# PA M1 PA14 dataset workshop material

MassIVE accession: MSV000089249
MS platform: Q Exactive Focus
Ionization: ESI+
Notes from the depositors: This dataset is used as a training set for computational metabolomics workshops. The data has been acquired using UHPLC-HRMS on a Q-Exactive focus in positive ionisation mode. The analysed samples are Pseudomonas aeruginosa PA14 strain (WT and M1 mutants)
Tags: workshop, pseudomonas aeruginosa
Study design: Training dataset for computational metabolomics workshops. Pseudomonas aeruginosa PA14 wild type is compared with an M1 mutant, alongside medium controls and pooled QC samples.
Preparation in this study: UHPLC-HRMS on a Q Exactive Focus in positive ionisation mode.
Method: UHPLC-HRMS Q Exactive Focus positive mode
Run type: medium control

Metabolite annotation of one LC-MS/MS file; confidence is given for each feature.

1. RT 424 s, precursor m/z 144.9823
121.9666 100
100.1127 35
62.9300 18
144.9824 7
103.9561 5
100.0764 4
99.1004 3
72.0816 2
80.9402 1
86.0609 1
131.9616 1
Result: Unassigned.

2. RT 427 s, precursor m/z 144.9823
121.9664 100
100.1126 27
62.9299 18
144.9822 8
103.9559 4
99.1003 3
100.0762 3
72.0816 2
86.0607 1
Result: Unknown.

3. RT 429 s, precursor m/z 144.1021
98.0970 100 C6H12N+ (CH2O2 lost)
72.0816 25 C4H10N+ (C3H4O2 lost)
144.1020 13 precursor
116.1073 7 C6H14NO+ (CO lost)
88.0399 6 C3H6NO2+ (C4H8 lost)
98.0607 5 C5H8NO+ (C2H6O lost)
81.0706 5 C6H9+ (CH5NO2 lost)
55.0551 5 C4H7+ (C3H7NO2 lost)
101.1157 5
59.0613 4
86.0970 4
70.0660 4
100.1127 2
Result: Ion formula C7H14NO2+; adduct and structure open.

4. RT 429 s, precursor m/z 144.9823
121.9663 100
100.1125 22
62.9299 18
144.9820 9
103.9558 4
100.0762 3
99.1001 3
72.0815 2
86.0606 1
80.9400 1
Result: Unknown.

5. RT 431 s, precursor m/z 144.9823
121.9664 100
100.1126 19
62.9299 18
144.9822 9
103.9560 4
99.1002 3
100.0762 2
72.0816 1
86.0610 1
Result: No annotation.

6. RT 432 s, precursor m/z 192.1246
192.1247 100 precursor
151.0981 57 C7H11N4+ (C2H3N lost)
149.0822 42 C7H9N4+ (C2H5N lost)
110.0718 35 C5H8N3+ (C4H6N2 lost)
146.0965 34
175.0981 28 C9H11N4+ (NH3 lost)
109.0765 24 C6H9N2+ (C3H5N3 lost)
111.0797 23
112.0874 21 C5H10N3+ (C4H4N2 lost)
59.0613 20 C2H7N2+
150.1027 19 C8H12N3+ (CH2N2 lost)
134.0715 17 C7H8N3+ (C2H6N2 lost)
152.1058 14 C7H12N4+•
68.0503 12 C4H6N+
Result: Ion formula C9H14N5+; adduct and structure open.

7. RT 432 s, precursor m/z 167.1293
125.0824 100 C5H9N4+ (C3H6 lost)
167.1295 27 precursor
150.1027 21 C8H12N3+ (NH3 lost)
109.0764 20 C6H9N2+ (C2H6N2 lost)
126.1027 10 C6H12N3+ (C2H3N lost)
124.0872 10 C6H10N3+ (C2H5N lost)
59.0613 9 C2H7N2+
85.0767 7 C4H9N2+ (C4H6N2 lost)
139.1229 7
111.0920 6 C6H11N2+ (C2H4N2 lost)
70.0660 5 C4H8N+ (C4H7N3 lost)
112.0872 5 C5H10N3+ (C3H5N lost)
83.0612 4 C4H7N2+ (C4H8N2 lost)
121.0845 4
Result: C8H15N4+; most likely C8H14N4 as [M+H]+. No structure assigned.

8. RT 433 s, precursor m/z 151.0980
151.0976 100 precursor
111.0794 86
110.0716 66 C5H8N3+ (C2H3N lost)
124.0870 19 C6H10N3+ (HCN lost)
134.0712 16 C7H8N3+ (NH3 lost)
69.0455 13 C3H5N2+ (C4H6N2 lost)
83.0611 9 C4H7N2+ (C3H4N2 lost)
68.0502 9 C4H6N+ (C3H5N3 lost)
109.0762 8 C6H9N2+ (CH2N2 lost)
93.0453 5 C5H5N2+ (C2H6N2 lost)
81.0451 4 C4H5N2+ (C3H6N2 lost)
87.0045 3
108.0558 3
82.0655 3
Result: Ion formula C7H11N4+; adduct and structure open. Co-elutes with 6, which gives this ion as a fragment: possibly formed in the source.

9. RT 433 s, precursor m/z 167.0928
125.0823 100 C5H9N4+ (C2H2O lost)
150.1025 23
109.0764 19 C6H9N2+ (CH2N2O lost)
124.0871 12 C6H10N3+ (HNCO lost)
167.0920 11 precursor
126.1026 10
59.0612 8 C2H7N2+
85.0766 8 C4H9N2+ (C3H2N2O lost)
139.1226 7
70.0659 6 C4H8N+ (C3H3N3O lost)
111.0920 6 C6H11N2+ (CN2O lost)
83.0610 6 C4H7N2+ (C3H4N2O lost)
112.0873 5 C5H10N3+ (C2HNO lost)
68.0502 4 C4H6N+ (C3H5N3O lost)
Result: C7H11N4O+; most likely C7H10N4O as [M+H]+. No structure assigned. Likely class: Organonitrogen compounds.
Structure candidates for C7H10N4O [M+H]+, most likely first: 9% CC(=O)Nc1nc(C)nc(C)n1 (in silico); 5% CC(=O)Nc1nnc(C)c(C)n1 (in silico); 4% N-(4-amino-2-methylpyrimidin-5-yl)acetamide, CC(=O)Nc1cnc(C)nc1N; 82% something else

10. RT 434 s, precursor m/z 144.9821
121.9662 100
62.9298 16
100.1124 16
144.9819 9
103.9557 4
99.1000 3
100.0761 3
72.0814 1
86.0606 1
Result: No confident match or formula.

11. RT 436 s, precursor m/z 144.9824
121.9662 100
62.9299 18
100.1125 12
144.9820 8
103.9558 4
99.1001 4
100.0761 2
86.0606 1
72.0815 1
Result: No annotation.

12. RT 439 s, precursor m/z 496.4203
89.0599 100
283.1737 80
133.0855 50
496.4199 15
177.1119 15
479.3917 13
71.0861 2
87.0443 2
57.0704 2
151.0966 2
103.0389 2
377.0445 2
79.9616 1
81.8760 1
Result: C26H58NO7+; most likely C26H54O7 as [M+NH4]+. No structure assigned. Likely class: Organooxygen compounds.
Structure candidates for C26H54O7 [M+NH4]+, most likely first: 30% 3,6,9,12,15,18-Hexaoxadotriacontan-1-ol, CCCCCCCCCCCCCCOCCOCCOCCOCCOCCOCCO; 7% CCCCCCCCCCCCC(C)OCCOCCOCCOCCOCCOCCO (in silico); 63% something else

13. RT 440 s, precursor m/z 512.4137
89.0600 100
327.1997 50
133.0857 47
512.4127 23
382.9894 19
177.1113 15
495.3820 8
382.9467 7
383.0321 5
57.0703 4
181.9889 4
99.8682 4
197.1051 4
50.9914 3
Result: No confident match or formula.

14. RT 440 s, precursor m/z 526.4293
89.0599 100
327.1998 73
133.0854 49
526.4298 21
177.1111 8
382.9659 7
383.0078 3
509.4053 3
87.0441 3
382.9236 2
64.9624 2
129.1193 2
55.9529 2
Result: No confident match or formula.

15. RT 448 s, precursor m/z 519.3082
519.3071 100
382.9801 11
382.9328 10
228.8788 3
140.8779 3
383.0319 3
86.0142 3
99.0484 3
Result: Not annotated.

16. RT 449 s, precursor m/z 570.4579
89.0603 100 C4H9O2+
133.0860 57 C6H13O3+
371.2277 50 C16H35O9+
570.4560 24 precursor
177.1122 13 C8H17O4+
277.2354 4
87.0445 4 C4H7O2+
168.9590 4
452.8792 4
180.1024 4
511.6775 4
189.0620 3
231.7785 3
205.0771 3
Result: C29H64NO9+; most likely C29H60O9 as [M+NH4]+. No structure assigned. Likely class: Organooxygen compounds.
Structure candidates for C29H60O9 [M+NH4]+, most likely first: 26% CCCCCCCCCCCC(C)OCCOCCOCCOCCOCCOCCOCCOCCO; 14% CCCCCCCCCCCCCOCCOCCOCCOCCOCCOCCOCCOCCO; 4% CCCCCCCCCCC(CC)OCCOCCOCCOCCOCCOCCOCCOCCO (in silico); 3% CCCCCCC(CCCCCC)OCCOCCOCCOCCOCCOCCOCCOCCO (in silico); 53% something else

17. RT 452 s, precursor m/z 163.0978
163.0976 100 precursor
122.0714 90 C6H8N3+ (C2H3N lost)
82.0531 44
81.0453 41 C4H5N2+ (C4H6N2 lost)
136.0868 40 C7H10N3+ (HCN lost)
123.0792 36 C6H9N3+•
54.0347 28 C3H4N+
140.0817 11
95.0608 11 C5H7N2+ (C3H4N2 lost)
133.0282 5
97.0763 4 C5H9N2+ (C3H2N2 lost)
135.0444 4
146.0713 4 C8H8N3+ (NH3 lost)
121.0761 3
Result: Ion formula C8H11N4+; adduct and structure open.

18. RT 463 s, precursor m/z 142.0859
142.0859 100 precursor
70.0657 58 C4H8N+ (C3H4O2 lost)
114.0913 17 C6H12NO+ (CO lost)
96.0810 16 C6H10N+ (CH2O2 lost)
84.0812 10 C5H10N+ (C2H2O2 lost)
125.1070 9
59.0611 8
100.0508 5
100.0870 3
99.0919 3
111.0916 3
101.0711 2
56.0501 2
72.0812 2
Result: Ion formula C7H12NO2+; adduct and structure open.

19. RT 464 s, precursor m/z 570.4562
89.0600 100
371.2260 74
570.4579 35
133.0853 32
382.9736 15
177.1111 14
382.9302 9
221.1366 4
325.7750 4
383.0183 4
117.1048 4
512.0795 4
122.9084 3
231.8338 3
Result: Unassigned.

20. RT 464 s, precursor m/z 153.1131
112.0871 100 C5H10N3+ (C2H3N lost)
153.1129 79 precursor
89.0024 35
136.0866 32 C7H10N3+ (NH3 lost)
98.0076 28
95.0608 22 C5H7N2+ (C2H6N2 lost)
110.0715 17 C5H8N3+ (C2H5N lost)
111.0918 16 C6H11N2+ (CH2N2 lost)
70.0658 14 C4H8N+ (C3H5N3 lost)
112.0181 13
71.0611 9 C3H7N2+ (C4H6N2 lost)
85.0763 9 C4H9N2+ (C3H4N2 lost)
68.0499 8 C4H6N+ (C3H7N3 lost)
59.0610 7 C2H7N2+ (C5H6N2 lost)
Result: Ion formula C7H13N4+; adduct and structure open.

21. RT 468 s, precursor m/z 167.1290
125.0820 100 C5H9N4+ (C3H6 lost)
150.1024 75 C8H12N3+ (NH3 lost)
167.1289 74 precursor
109.0762 42 C6H9N2+ (C2H6N2 lost)
124.0870 35 C6H10N3+ (C2H5N lost)
125.0904 33
139.1229 28
126.1024 24 C6H12N3+ (C2H3N lost)
59.0612 19 C2H7N2+
70.0657 13 C4H8N+ (C4H7N3 lost)
138.1023 11 C7H12N3+ (CH3N lost)
56.0502 11 C3H6N+
82.0656 11 C5H8N+ (C3H7N3 lost)
110.0839 11
Result: C8H15N4+; most likely C8H14N4 as [M+H]+. No structure assigned.

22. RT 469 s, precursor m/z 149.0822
67.0299 100 C3H3N2+ (C4H6N2 lost)
149.0819 25 precursor
122.0714 16 C6H8N3+ (HCN lost)
108.0687 11 C6H8N2+•
108.0566 6 C5H6N3+ (C2H3N lost)
140.0817 5
107.0605 3
81.0454 3
109.0760 2
109.0638 1
Result: Ion formula C7H9N4+; adduct and structure open.
Structure candidates for C7H8N4 [M+H]+, most likely first: 44% (2,6-dimethylpyrimidin-4-yl)cyanamide, Cc1cc(NC#N)nc(C)n1; 12% (4,6-Dimethylpyrimidin-2-yl)cyanamide, Cc1cc(C)nc(NC#N)n1; 9% 5,7-dimethyl-[1,2,4]triazolo[1,5-a]pyrimidine, Cc1cc(C)n2ncnc2n1; 35% something else

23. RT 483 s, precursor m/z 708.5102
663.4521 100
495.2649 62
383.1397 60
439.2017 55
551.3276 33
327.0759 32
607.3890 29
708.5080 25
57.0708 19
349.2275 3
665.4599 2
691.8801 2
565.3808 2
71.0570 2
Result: Not annotated.

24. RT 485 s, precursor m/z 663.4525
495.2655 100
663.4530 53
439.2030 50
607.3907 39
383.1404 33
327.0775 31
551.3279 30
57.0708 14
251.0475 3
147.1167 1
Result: Not annotated.

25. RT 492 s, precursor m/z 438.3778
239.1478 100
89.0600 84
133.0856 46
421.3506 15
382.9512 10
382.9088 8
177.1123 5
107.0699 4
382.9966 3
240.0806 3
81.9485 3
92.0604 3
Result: Unknown.

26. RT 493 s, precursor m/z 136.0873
136.0869 100 precursor
109.0763 38 C6H9N2+ (HCN lost)
95.0609 36 C5H7N2+ (C2H3N lost)
96.0687 25
68.0503 11 C4H6N+ (C3H4N2 lost)
54.0348 4 C3H4N+ (C4H6N2 lost)
119.0605 4 C7H7N2+ (NH3 lost)
81.0452 3 C4H5N2+ (C3H5N lost)
108.0560 1
91.0548 1
93.0452 1
83.0607 1
107.0606 1
118.0649 1
Result: Ion formula C7H10N3+; adduct and structure open.

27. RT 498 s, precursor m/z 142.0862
142.0862 100 precursor
70.0658 54 C4H8N+ (C3H4O2 lost)
114.0915 16 C6H12NO+ (CO lost)
96.0812 16 C6H10N+ (CH2O2 lost)
59.0612 12
125.1074 9
84.0814 8 C5H10N+ (C2H2O2 lost)
100.0509 8
100.0871 3
96.0560 3
99.0921 3
56.0501 3 C3H6N+ (C4H6O2 lost)
113.1075 2
101.0712 2
Result: Ion formula C7H12NO2+; adduct and structure open.

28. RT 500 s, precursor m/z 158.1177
112.1122 100 C7H14N+ (CH2O2 lost)
86.0969 39 C5H12N+ (C3H4O2 lost)
158.1170 20 precursor
102.0552 19 C4H8NO2+ (C4H8 lost)
56.0503 16 C3H6N+
69.0706 13 C5H9+ (C3H7NO2 lost)
130.1225 8 C7H16NO+ (CO lost)
70.0658 6 C4H8N+ (C4H8O2 lost)
58.0659 5 C3H8N+
102.0916 5 C5H12NO+ (C3H4O lost)
87.0558 5
74.0972 2
95.0857 2
59.0610 2
Result: C8H16NO2+; most likely C8H15NO2 as [M+H]+. No structure assigned. Likely class: Carboxylic acids and derivatives.
Structure candidates for C8H15NO2 [M+H]+, most likely first: 13% 2-(ethenylamino)-4-methylpentanoic acid, C=CNC(CC(C)C)C(=O)O; 4% 2-methyl-4-(2-methylpropyl)-1,3-oxazolidin-5-one, CC(C)CC1NC(C)OC1=O; 83% something else

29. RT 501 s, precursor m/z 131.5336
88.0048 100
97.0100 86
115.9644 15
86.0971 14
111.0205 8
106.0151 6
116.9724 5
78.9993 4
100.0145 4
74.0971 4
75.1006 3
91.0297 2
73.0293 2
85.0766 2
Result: Not annotated.

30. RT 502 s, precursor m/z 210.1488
133.1013 100 C10H13+ (C2H7NO2 lost)
58.0660 64 C3H8N+
210.1487 54 precursor
100.0762 52 C5H10NO+
151.1118 20 C10H15O+ (C2H5NO lost)
123.1170 16 C9H15+ (C3H5NO2 lost)
60.0453 13 C2H6NO+
105.0703 10 C8H9+
109.1016 5 C8H13+
150.1272 5 C10H16N+ (C2H4O2 lost)
81.0706 4 C6H9+
107.0859 4
109.0649 3
192.1382 3
Result: Ion formula C12H20NO2+; adduct and structure open.

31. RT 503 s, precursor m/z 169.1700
169.1699 100 precursor
124.1123 22 C8H14N+ (C2H7N lost)
98.0969 12 C6H12N+ (C4H9N lost)
126.1279 8 C8H16N+ (C2H5N lost)
72.0816 4 C4H10N+ (C6H11N lost)
96.0814 2 C6H10N+ (C4H11N lost)
84.0814 2 C5H10N+ (C5H11N lost)
100.1126 2 C6H14N+ (C4H7N lost)
167.1546 2
70.0659 1 C4H8N+ (C6H13N lost)
139.1233 1 C8H15N2+ (C2H6 lost)
141.1386 1 C8H17N2+ (C2H4 lost)
111.0920 1
81.0704 1
Result: C10H21N2+; most likely C10H20N2 as [M+H]+. No structure assigned.

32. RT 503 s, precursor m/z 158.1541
158.1539 100 precursor
112.1124 38 C7H14N+ (C2H6O lost)
58.0660 21 C3H8N+
86.0971 14 C5H12N+ (C4H8O lost)
102.0554 8
56.0504 6 C3H6N+
102.0918 5 C5H12NO+ (C4H8 lost)
69.0707 5 C5H9+ (C4H11NO lost)
123.1169 5 C9H15+ (H2O + NH3 lost)
130.1227 3 C7H16NO+ (C2H4 lost)
85.0654 2 C5H9O+ (C4H11N lost)
70.0659 2 C4H8N+ (C5H12O lost)
57.0708 2 C4H9+
101.1156 1
Result: C9H20NO+; most likely C9H19NO as [M+H]+. No structure assigned.

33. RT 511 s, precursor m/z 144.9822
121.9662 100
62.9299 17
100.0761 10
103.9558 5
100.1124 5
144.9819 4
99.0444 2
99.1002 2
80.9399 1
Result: No annotation.

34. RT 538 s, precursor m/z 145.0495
99.0446 100 C5H7O2+ (CH2O2 lost)
71.0500 28 C4H7O+ (C2H2O3 lost)
127.0391 27 C6H7O3+ (H2O lost)
145.0499 23 precursor
84.9604 11
100.0762 11
81.0342 10 C5H5O+ (CH2O2 + H2O lost)
85.0291 9 C4H5O2+ (C2H4O2 lost)
121.9664 8
100.1125 7
57.0344 5 C3H5O+ (C3H4O3 lost)
85.9638 5
53.0394 4
122.0191 3
Result: Ion formula C6H9O4+; adduct and structure open.
